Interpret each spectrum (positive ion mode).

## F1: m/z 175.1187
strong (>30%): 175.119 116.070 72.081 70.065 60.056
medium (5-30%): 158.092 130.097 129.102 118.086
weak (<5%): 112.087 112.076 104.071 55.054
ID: Level 3: C6H14N4O2 | [M+H]+ | Arginine or isomer | N=C(N)NCCCC(N)C(=O)O. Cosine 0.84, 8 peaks. RT = 65 s.
Peak assignments: m/z 175.119 C6H15N4O2+ (precursor) | m/z 158.092 C6H12N3O2+ | m/z 130.097 C5H12N3O+ | m/z 116.070 C5H10NO2+ | m/z 112.087 C5H10N3+ | m/z 72.081 C4H10N+ | m/z 70.065 C4H8N+

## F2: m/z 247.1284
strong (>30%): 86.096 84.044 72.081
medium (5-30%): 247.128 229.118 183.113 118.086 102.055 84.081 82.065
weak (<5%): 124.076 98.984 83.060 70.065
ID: Likely formula C10H18N2O5 ([M+H]+, ion C10H19N2O5+). Likely class: Carboxylic acids and derivatives. RT = 66 s.
Peak assignments: m/z 247.128 C10H19N2O5+ (precursor) | m/z 229.118 C10H17N2O4+ | m/z 183.113 C9H15N2O2+ | m/z 118.086 C5H12NO2+ | m/z 102.055 C4H8NO2+ | m/z 86.096 C5H12N+ | m/z 84.081 C5H10N+ | m/z 84.044 C4H6NO+ | m/z 82.065 C5H8N+ | m/z 72.081 C4H10N+ | m/z 70.065 C4H8N+
Structure candidates for C10H18N2O5 [M+H]+, most likely first: Ile-Asp, CCC(C)C(N)C(=O)NC(CC(=O)O)C(=O)O, p=14% | Leu-Asp, CC(C)CC(N)C(=O)NC(CC(=O)O)C(=O)O, p=12% | Asp-Ile, CCC(C)C(NC(=O)C(N)CC(=O)O)C(=O)O, p=3% | other, p=71%

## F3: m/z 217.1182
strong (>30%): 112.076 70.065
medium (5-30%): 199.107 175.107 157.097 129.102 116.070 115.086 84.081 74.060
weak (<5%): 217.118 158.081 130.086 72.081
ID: Neutral formula C9H16N2O4 ([M+H]+); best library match 2,5-Bis(acetylamino)pentanoic acid, SMILES CC(=O)NCCCC(NC(C)=O)C(=O)O. Class: Organic acids and derivatives / Carboxylic acids and derivatives. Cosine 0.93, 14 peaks. RT = 68 s.
Peak assignments: m/z 217.118 C9H17N2O4+ (precursor) | m/z 199.107 C9H15N2O3+ | m/z 175.107 C7H15N2O3+ | m/z 158.081 C7H12NO3+ | m/z 157.097 C7H13N2O2+ | m/z 130.086 C6H12NO2+ | m/z 129.102 C6H13N2O+ | m/z 116.070 C5H10NO2+ | m/z 115.086 C5H11N2O+ | m/z 112.076 C6H10NO+ | m/z 84.081 C5H10N+ | m/z 72.081 C4H10N+ | m/z 70.065 C4H8N+

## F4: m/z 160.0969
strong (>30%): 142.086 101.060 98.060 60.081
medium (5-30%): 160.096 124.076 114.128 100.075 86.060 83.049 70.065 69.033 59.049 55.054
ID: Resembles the [M+H]+ spectrum of 3-Amino-2,2-dimethylpropanoic acid (CC(C)(CN)C(=O)O, m/z 118.0863); the precursor differs by +C2H2O. So [M+H]+ of C7H13NO3. The link is tentative. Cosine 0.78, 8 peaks. RT = 69 s.
Peak assignments: m/z 160.096 C7H14NO3+ (precursor) | m/z 142.086 C7H12NO2+ | m/z 124.076 C7H10NO+ | m/z 101.060 C5H9O2+ | m/z 100.075 C5H10NO+ | m/z 98.060 C5H8NO+ | m/z 83.049 C5H7O+ | m/z 59.049 C3H7O+ | m/z 55.054 C4H7+

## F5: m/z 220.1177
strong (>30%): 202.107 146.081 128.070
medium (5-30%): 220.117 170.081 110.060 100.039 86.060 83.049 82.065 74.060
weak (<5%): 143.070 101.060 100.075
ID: Likely formula C9H17NO5 ([M+H]+, ion C9H18NO5+). Likely class: Organooxygen compounds. RT = 70 s.
Peak assignments: m/z 220.117 C9H18NO5+ (precursor) | m/z 202.107 C9H16NO4+ | m/z 170.081 C8H12NO3+ | m/z 146.081 C6H12NO3+ | m/z 143.070 C7H11O3+ | m/z 128.070 C6H10NO2+ | m/z 110.060 C6H8NO+ | m/z 101.060 C5H9O2+ | m/z 100.075 C5H10NO+ | m/z 100.039 C4H6NO2+ | m/z 86.060 C4H8NO+ | m/z 83.049 C5H7O+ | m/z 82.065 C5H8N+ | m/z 74.060 C3H8NO+

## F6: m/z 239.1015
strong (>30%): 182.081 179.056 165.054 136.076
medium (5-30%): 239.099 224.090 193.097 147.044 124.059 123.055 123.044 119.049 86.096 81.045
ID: Gly-Tyr, NCC(=O)NC(Cc1ccc(O)cc1)C(=O)O or a close isomer (C11H14N2O4, [M+H]+). RT = 70 s.
Peak assignments: m/z 239.099 C11H15N2O4+ (precursor) | m/z 193.097 C10H13N2O2+ | m/z 182.081 C9H12NO3+ | m/z 165.054 C9H9O3+ | m/z 147.044 C9H7O2+ | m/z 136.076 C8H10NO+ | m/z 123.055 C6H7N2O+ | m/z 123.044 C7H7O2+ | m/z 119.049 C8H7O+ | m/z 86.096 C5H12N+ | m/z 81.045 C4H5N2+
Structure candidates for C11H14N2O4 [M+H]+, most likely first: Gly-Tyr, NCC(=O)NC(Cc1ccc(O)cc1)C(=O)O, p=100% | other, p=0%

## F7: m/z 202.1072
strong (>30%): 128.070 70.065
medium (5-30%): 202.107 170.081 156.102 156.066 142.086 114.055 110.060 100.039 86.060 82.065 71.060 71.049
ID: Composition C9H16NO4+; not identified further. May be an in-source fragment of F5. RT = 71 s.
Peak assignments: m/z 202.107 C9H16NO4+ (precursor) | m/z 170.081 C8H12NO3+ | m/z 156.102 C8H14NO2+ | m/z 156.066 C7H10NO3+ | m/z 142.086 C7H12NO2+ | m/z 128.070 C6H10NO2+ | m/z 114.055 C5H8NO2+ | m/z 110.060 C6H8NO+ | m/z 100.039 C4H6NO2+ | m/z 86.060 C4H8NO+ | m/z 82.065 C5H8N+ | m/z 71.049 C4H7O+ | m/z 70.065 C4H8N+

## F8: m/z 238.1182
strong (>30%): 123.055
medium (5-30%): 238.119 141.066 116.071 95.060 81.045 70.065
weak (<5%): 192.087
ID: Likely formula C11H15N3O3 ([M+H]+, ion C11H16N3O3+). Likely class: Carboxylic acids and derivatives. RT = 72 s.
Peak assignments: m/z 238.119 C11H16N3O3+ (precursor) | m/z 141.066 C6H9N2O2+ | m/z 123.055 C6H7N2O+ | m/z 116.071 C5H10NO2+ | m/z 95.060 C5H7N2+ | m/z 81.045 C4H5N2+ | m/z 70.065 C4H8N+
Structure candidates for C11H15N3O3 [M+H]+, most likely first: O=C(O)C1CCCN1C(=O)CCc1c[nH]cn1 (in silico), p=21% | other, p=79%

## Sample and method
Organism or sample type: Mus musculus
Acquired on: Q Exactive
Preparation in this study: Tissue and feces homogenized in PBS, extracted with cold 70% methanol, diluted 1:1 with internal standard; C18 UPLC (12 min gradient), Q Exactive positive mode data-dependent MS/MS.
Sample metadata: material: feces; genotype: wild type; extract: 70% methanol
Project: BAAT knockout mouse metabolome
Tags: Mouse, bile acid, BAAT
